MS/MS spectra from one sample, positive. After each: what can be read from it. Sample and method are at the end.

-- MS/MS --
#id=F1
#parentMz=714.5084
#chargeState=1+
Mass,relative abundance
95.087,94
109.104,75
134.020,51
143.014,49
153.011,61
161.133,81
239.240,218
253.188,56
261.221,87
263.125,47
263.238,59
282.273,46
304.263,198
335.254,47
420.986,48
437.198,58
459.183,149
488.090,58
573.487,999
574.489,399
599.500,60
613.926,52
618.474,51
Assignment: [M+H]+ of PE 34:3, C39H72NO8P (rule-based lipid annotation). Eluted at 6.8 min.
Peaks: 161.133 C12H17+; 261.221 C18H29O+; 263.238 C18H31O+; 304.263 C20H34NO+; 573.487 C37H65O4+ (loss of C2H8NO4P)

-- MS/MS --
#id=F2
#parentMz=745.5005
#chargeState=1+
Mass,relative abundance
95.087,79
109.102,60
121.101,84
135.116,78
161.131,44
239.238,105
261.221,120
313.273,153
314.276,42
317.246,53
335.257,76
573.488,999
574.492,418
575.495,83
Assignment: Likely formula C40H73O10P ([M+H]+, ion C40H74O10P+). (p = 0.98). Eluted at 7.2 min.
Peaks: 121.101 C9H13+; 135.116 C10H15+; 239.238 C16H31O+; 261.221 C18H29O+; 313.273 C19H37O3+; 317.246 C21H33O2+; 335.257 C21H35O3+; 573.488 C37H65O4+ (loss of C3H9O6P)

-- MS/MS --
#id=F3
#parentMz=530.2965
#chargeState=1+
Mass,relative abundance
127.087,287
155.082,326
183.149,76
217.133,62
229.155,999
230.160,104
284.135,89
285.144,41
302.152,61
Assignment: Likely formula C27H39N5O6 ([M+H]+, ion C27H40N5O6+). (p = 0.97). Eluted at 3.5 min.
Possible structures for C27H39N5O6 [M+H]+ (probability): CCC(C)C(NC(=O)C1CCCN1C(=O)C(Cc1ccccc1)NC(=O)C1CCCN1C(=O)CN)C(=O)O: 0.49; CC(C)CC(NC(=O)C1CCCN1C(=O)C(Cc1ccccc1)NC(=O)C1CCCN1C(=O)CN)C(=O)O: 0.21; something else: 0.30
Peaks: 127.087 C6H11N2O+; 155.082 C7H11N2O2+; 183.149 C10H19N2O+; 217.133 C13H17N2O+; 229.155 C11H21N2O3+; 284.135 C11H18N5O4+; 285.144 C13H21N2O5+

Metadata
Acquired on: maXis
Sample: run type: blank; method: C18 reversed phase LC, maXis Q-TOF, ESI positive
Data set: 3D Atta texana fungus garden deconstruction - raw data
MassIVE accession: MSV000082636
